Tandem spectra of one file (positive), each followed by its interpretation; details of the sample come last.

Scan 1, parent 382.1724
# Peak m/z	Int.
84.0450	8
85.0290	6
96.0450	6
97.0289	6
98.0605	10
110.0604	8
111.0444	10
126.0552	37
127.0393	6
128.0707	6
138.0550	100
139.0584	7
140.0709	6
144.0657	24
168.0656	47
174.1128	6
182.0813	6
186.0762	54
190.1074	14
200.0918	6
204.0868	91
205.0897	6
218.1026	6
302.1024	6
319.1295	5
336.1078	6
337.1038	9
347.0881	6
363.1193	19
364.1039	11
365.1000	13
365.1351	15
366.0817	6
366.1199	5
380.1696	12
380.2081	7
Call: Ion C15H28NO10+, likely [M+H]+ of C15H27NO10; structure open. Eluted at 1.9 min.
Assigned peaks: 84.0450 = C4H6NO+; 85.0290 = C4H5O2+; 96.0450 = C5H6NO+; 97.0289 = C5H5O2+; 98.0605 = C5H8NO+; 110.0604 = C6H8NO+; 111.0444 = C6H7O2+; 126.0552 = C6H8NO2+; 127.0393 = C6H7O3+; 128.0707 = C6H10NO2+; 138.0550 = C7H8NO2+; 140.0709 = C7H10NO2+; 144.0657 = C6H10NO3+; 168.0656 = C8H10NO3+; 174.1128 = C8H16NO3+; 182.0813 = C9H12NO3+; 186.0762 = C8H12NO4+; 190.1074 = C8H16NO4+; 200.0918 = C9H14NO4+; 204.0868 = C8H14NO5+; 218.1026 = C9H16NO5+

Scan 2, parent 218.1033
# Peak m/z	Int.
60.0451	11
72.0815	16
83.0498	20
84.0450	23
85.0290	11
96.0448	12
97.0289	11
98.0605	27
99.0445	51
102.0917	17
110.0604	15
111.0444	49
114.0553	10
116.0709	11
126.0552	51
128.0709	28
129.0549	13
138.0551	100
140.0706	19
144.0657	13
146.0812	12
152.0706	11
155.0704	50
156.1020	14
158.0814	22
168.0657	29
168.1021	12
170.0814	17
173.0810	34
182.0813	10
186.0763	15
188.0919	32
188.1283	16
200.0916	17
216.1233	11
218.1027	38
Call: Composition C9H16NO5+; not identified further. Possibly formed in the source. Eluted at 1.9 min.
Assigned peaks: 60.0451 = C2H6NO+; 72.0815 = C4H10N+; 83.0498 = C5H7O+; 84.0450 = C4H6NO+; 85.0290 = C4H5O2+; 96.0448 = C5H6NO+; 97.0289 = C5H5O2+; 98.0605 = C5H8NO+; 99.0445 = C5H7O2+; 102.0917 = C5H12NO+; 110.0604 = C6H8NO+; 111.0444 = C6H7O2+; 114.0553 = C5H8NO2+; 116.0709 = C5H10NO2+; 126.0552 = C6H8NO2+ (C3H8O3 lost); 128.0709 = C6H10NO2+ (C3H6O3 lost); 129.0549 = C6H9O3+ (C3H7NO2 lost); 138.0551 = C7H8NO2+ (C2H8O3 lost); 140.0706 = C7H10NO2+ (C2H6O3 lost); 144.0657 = C6H10NO3+ (C3H6O2 lost); 146.0812 = C6H12NO3+ (C3H4O2 lost); 152.0706 = C8H10NO2+ (CH6O3 lost); 155.0704 = C8H11O3+ (CH5NO2 lost); 156.1020 = C8H14NO2+ (CH2O3 lost); 158.0814 = C7H12NO3+ (C2H4O2 lost); 168.0657 = C8H10NO3+ (CH6O2 lost); 170.0814 = C8H12NO3+ (CH4O2 lost); 173.0810 = C8H13O4+ (CH3NO lost); 182.0813 = C9H12NO3+ (2 H2O lost); 186.0763 = C8H12NO4+ (CH4O lost); 188.0919 = C8H14NO4+ (CH2O lost); 200.0916 = C9H14NO4+ (H2O lost); 218.1027 = C9H16NO5+ precursor

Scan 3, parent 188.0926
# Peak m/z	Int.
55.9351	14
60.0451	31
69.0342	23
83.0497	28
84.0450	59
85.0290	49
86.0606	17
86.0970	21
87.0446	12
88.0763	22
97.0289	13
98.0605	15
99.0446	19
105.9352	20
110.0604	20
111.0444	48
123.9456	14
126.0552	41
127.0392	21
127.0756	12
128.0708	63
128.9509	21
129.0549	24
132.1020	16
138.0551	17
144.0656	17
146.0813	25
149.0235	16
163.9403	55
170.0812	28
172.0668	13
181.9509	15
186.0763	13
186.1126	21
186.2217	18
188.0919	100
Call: Composition C8H14NO4+; not identified further. Eluted at 2.0 min.
Assigned peaks: 60.0451 = C2H6NO+; 69.0342 = C4H5O+; 83.0497 = C5H7O+; 84.0450 = C4H6NO+; 85.0290 = C4H5O2+; 86.0606 = C4H8NO+; 86.0970 = C5H12N+; 87.0446 = C4H7O2+; 88.0763 = C4H10NO+; 97.0289 = C5H5O2+ (C3H9NO2 lost); 98.0605 = C5H8NO+ (C3H6O3 lost); 99.0446 = C5H7O2+ (C3H7NO2 lost); 110.0604 = C6H8NO+ (C2H6O3 lost); 111.0444 = C6H7O2+ (C2H7NO2 lost); 126.0552 = C6H8NO2+ (C2H6O2 lost); 127.0392 = C6H7O3+ (C2H7NO lost); 127.0756 = C7H11O2+ (CH3NO2 lost); 128.0708 = C6H10NO2+ (C2H4O2 lost); 129.0549 = C6H9O3+ (C2H5NO lost); 132.1020 = C6H14NO2+ (C2O2 lost); 138.0551 = C7H8NO2+ (CH6O2 lost); 144.0656 = C6H10NO3+ (C2H4O lost); 146.0813 = C6H12NO3+ (C2H2O lost); 170.0812 = C8H12NO3+ (H2O lost); 188.0919 = C8H14NO4+ precursor

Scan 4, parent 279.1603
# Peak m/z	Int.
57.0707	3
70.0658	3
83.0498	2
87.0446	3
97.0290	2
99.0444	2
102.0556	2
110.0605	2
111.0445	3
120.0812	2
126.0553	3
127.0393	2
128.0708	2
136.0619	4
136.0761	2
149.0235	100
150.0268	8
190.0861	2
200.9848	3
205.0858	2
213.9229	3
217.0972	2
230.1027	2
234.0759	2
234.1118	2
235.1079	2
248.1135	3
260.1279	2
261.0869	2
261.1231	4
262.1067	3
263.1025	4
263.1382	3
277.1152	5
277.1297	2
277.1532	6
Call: Ion C16H23O4+, likely [M+H]+ of C16H22O4; structure open. Class: Benzene and substituted derivatives. Eluted at 2.0 min.
Assigned peaks: 149.0235 = C8H5O3+
Candidates for C16H22O4 [M+H]+, with the chance of each: Dibutyl phthalate, CCCCOC(=O)c1ccccc1C(=O)OCCCC 24%; Diisobutyl phthalate, CC(C)COC(=O)c1ccccc1C(=O)OCC(C)C 5%; Butyl isobutyl phthalate, CCCCOC(=O)c1ccccc1C(=O)OCC(C)C 3%; not listed 68%

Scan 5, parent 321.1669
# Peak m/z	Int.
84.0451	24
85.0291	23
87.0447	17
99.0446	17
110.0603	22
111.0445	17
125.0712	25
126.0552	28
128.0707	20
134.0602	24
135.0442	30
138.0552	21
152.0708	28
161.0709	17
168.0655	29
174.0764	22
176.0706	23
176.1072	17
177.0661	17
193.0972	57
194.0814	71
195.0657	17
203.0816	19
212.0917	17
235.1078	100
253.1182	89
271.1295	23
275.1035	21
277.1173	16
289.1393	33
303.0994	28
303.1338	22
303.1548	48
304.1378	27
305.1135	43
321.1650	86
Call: Ion C13H25N2O7+, likely [M+H]+ of C13H24N2O7; structure open. Eluted at 2.0 min.
Assigned peaks: 84.0451 = C4H6NO+; 85.0291 = C4H5O2+; 87.0447 = C4H7O2+; 99.0446 = C5H7O2+; 110.0603 = C6H8NO+; 111.0445 = C6H7O2+; 125.0712 = C6H9N2O+; 126.0552 = C6H8NO2+; 128.0707 = C6H10NO2+; 134.0602 = C8H8NO+; 135.0442 = C8H7O2+; 138.0552 = C7H8NO2+; 152.0708 = C8H10NO2+; 161.0709 = C9H9N2O+; 168.0655 = C8H10NO3+; 174.0764 = C7H12NO4+; 176.0706 = C10H10NO2+; 176.1072 = C11H14NO+; 193.0972 = C10H13N2O2+; 194.0814 = C10H12NO3+; 195.0657 = C10H11O4+; 203.0816 = C11H11N2O2+; 212.0917 = C10H14NO4+; 235.1078 = C12H15N2O3+ (CH10O4 lost); 253.1182 = C12H17N2O4+ (CH8O3 lost); 271.1295 = C12H19N2O5+ (CH6O2 lost); 289.1393 = C12H21N2O6+ (CH4O lost); 303.1548 = C13H23N2O6+ (H2O lost); 321.1650 = C13H25N2O7+ precursor

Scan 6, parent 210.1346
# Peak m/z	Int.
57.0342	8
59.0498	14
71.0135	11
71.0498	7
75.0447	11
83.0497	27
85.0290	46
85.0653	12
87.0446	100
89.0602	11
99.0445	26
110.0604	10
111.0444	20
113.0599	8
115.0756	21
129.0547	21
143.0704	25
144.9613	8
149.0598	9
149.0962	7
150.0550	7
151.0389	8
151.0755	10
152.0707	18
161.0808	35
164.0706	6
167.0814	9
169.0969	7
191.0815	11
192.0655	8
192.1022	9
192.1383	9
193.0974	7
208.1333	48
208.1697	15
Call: Ion C8H20NO5+, likely [M+NH4]+ of C8H16O5; structure open. Class: Organooxygen compounds. Eluted at 2.0 min.
Assigned peaks: 57.0342 = C3H5O+; 59.0498 = C3H7O+; 71.0135 = C3H3O2+; 71.0498 = C4H7O+; 75.0447 = C3H7O2+; 83.0497 = C5H7O+; 85.0290 = C4H5O2+; 85.0653 = C5H9O+; 87.0446 = C4H7O2+; 89.0602 = C4H9O2+; 99.0445 = C5H7O2+; 111.0444 = C6H7O2+ (C2H13NO3 lost); 113.0599 = C6H9O2+ (C2H11NO3 lost); 115.0756 = C6H11O2+ (C2H9NO3 lost); 129.0547 = C6H9O3+ (C2H11NO2 lost); 143.0704 = C7H11O3+ (CH9NO2 lost); 161.0808 = C7H13O4+ (CH7NO lost)

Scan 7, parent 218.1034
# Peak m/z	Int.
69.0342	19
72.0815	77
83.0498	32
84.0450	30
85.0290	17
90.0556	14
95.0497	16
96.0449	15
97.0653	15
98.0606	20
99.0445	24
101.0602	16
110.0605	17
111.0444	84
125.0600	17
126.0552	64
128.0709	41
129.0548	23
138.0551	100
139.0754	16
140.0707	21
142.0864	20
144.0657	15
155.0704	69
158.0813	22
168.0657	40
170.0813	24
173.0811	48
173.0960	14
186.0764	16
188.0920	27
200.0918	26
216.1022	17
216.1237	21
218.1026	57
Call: Composition C9H16NO5+; not identified further. Eluted at 2.0 min.
Assigned peaks: 69.0342 = C4H5O+; 72.0815 = C4H10N+; 83.0498 = C5H7O+; 84.0450 = C4H6NO+; 85.0290 = C4H5O2+; 90.0556 = C3H8NO2+; 95.0497 = C6H7O+; 96.0449 = C5H6NO+; 97.0653 = C6H9O+; 98.0606 = C5H8NO+; 99.0445 = C5H7O2+; 101.0602 = C5H9O2+; 110.0605 = C6H8NO+; 111.0444 = C6H7O2+; 125.0600 = C7H9O2+ (C2H7NO3 lost); 126.0552 = C6H8NO2+ (C3H8O3 lost); 128.0709 = C6H10NO2+ (C3H6O3 lost); 129.0548 = C6H9O3+ (C3H7NO2 lost); 138.0551 = C7H8NO2+ (C2H8O3 lost); 139.0754 = C8H11O2+ (CH5NO3 lost); 140.0707 = C7H10NO2+ (C2H6O3 lost); 142.0864 = C7H12NO2+ (C2H4O3 lost); 144.0657 = C6H10NO3+ (C3H6O2 lost); 155.0704 = C8H11O3+ (CH5NO2 lost); 158.0813 = C7H12NO3+ (C2H4O2 lost); 168.0657 = C8H10NO3+ (CH6O2 lost); 170.0813 = C8H12NO3+ (CH4O2 lost); 173.0811 = C8H13O4+ (CH3NO lost); 186.0764 = C8H12NO4+ (CH4O lost); 188.0920 = C8H14NO4+ (CH2O lost); 200.0918 = C9H14NO4+ (H2O lost); 218.1026 = C9H16NO5+ precursor

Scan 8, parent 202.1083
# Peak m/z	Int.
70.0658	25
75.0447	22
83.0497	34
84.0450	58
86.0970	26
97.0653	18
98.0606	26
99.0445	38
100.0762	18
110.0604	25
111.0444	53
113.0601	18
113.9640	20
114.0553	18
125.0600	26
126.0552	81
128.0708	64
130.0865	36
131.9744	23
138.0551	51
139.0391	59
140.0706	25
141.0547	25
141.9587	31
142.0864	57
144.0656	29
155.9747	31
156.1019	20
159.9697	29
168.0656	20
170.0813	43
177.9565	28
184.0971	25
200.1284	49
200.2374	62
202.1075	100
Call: Composition C9H16NO4+; not identified further. Eluted at 2.1 min.
Assigned peaks: 70.0658 = C4H8N+; 75.0447 = C3H7O2+; 83.0497 = C5H7O+; 84.0450 = C4H6NO+; 86.0970 = C5H12N+; 97.0653 = C6H9O+; 98.0606 = C5H8NO+; 99.0445 = C5H7O2+; 100.0762 = C5H10NO+; 110.0604 = C6H8NO+ (C3H8O3 lost); 111.0444 = C6H7O2+ (C3H9NO2 lost); 113.0601 = C6H9O2+ (C3H7NO2 lost); 114.0553 = C5H8NO2+ (C4H8O2 lost); 125.0600 = C7H9O2+ (C2H7NO2 lost); 126.0552 = C6H8NO2+ (C3H8O2 lost); 128.0708 = C6H10NO2+ (C3H6O2 lost); 130.0865 = C6H12NO2+ (C3H4O2 lost); 138.0551 = C7H8NO2+ (C2H8O2 lost); 139.0391 = C7H7O3+ (C2H9NO lost); 140.0706 = C7H10NO2+ (C2H6O2 lost); 141.0547 = C7H9O3+ (C2H7NO lost); 142.0864 = C7H12NO2+ (C2H4O2 lost); 144.0656 = C6H10NO3+ (C3H6O lost); 156.1019 = C8H14NO2+ (CH2O2 lost); 168.0656 = C8H10NO3+ (CH6O lost); 170.0813 = C8H12NO3+ (CH4O lost); 184.0971 = C9H14NO3+ (H2O lost); 202.1075 = C9H16NO4+ precursor

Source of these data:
Listed for the study as a whole: Synechococcus, environmental samples
MS platform: Q Exactive HF-X
Study design: Interlaboratory comparison of LC-MS analysis of marine dissolved organic matter and algal extracts. Runs are replicate injections of DOM samples and blanks from one lab in positive mode.
Preparation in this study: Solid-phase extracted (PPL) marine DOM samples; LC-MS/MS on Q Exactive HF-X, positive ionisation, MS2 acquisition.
Method: positive mode, MS2, Q Exactive HF-X
Study: DOM Interlab-LCMS 2021 - lab 18
